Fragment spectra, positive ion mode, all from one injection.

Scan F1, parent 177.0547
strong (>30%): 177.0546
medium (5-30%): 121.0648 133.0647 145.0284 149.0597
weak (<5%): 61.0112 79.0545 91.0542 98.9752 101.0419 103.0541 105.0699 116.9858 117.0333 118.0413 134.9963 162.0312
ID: C10H8O3, [M+H]+: herniarin or an isomer (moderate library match). COc1ccc2ccc(=O)oc2c1. (Coumarins and derivatives). It comes off at 1.0 min.
Peak assignments: 177.0546 = C10H9O3+ precursor; 149.0597 = C9H9O2+ loss of CO; 133.0647 = C9H9O+ loss of CO2; 121.0648 = C8H9O+ loss of C2O2; 118.0413 = C8H6O+•; 105.0699 = C8H9+ loss of C2O3; 103.0541 = C8H7+ loss of C2H2O3; 91.0542 = C7H7+ loss of C3H2O3; 79.0545 = C6H7+ loss of C4H2O3

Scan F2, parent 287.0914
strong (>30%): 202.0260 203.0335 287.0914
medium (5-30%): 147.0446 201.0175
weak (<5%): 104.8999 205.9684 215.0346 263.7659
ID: Likely formula C16H14O5 ([M+H]+, ion C16H15O5+). Likely class: Coumarins and derivatives. It comes off at 1.7 min.
Possible structures (probability): 0.29 Pabulenol, C=C(C)C(O)COc1c2ccoc2cc2oc(=O)ccc12 as [M+H]+; 0.15 Oxypeucedanin, CC1(C)OC1COc1c2ccoc2cc2oc(=O)ccc12 as [M+H]+; 0.03 Oxypeucedanin, CC(C)(O)C(O)COc1c2ccoc2cc2oc(=O)ccc12 as [M+H-H2O]+; 0.53 none of these
Peak assignments: 287.0914 = C16H15O5+ precursor; 215.0346 = C12H7O4+ loss of C4H8O; 203.0335 = C11H7O4+ loss of C5H8O; 202.0260 = C11H6O4+•; 147.0446 = C9H7O2+

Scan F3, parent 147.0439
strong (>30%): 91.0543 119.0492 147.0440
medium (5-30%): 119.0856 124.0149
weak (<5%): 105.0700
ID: Composition C9H7O2+; not identified further. Possibly formed in the source. It comes off at 2.3 min.
Peak assignments: 147.0440 = C9H7O2+ precursor; 119.0492 = C8H7O+ loss of CO; 91.0543 = C7H7+ loss of C2O2

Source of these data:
Instrument: Q Exactive
Method: ddMS2 collision energy 20 eV with in-source fragmentation
Run type: standard
Material: NIH natural products library pooled plates 8, 10, 18, 20, 28
Dataset: IIN - Benchmarking dataset - NIH Natural Products - Dilutions and in-source fragmentation experiments
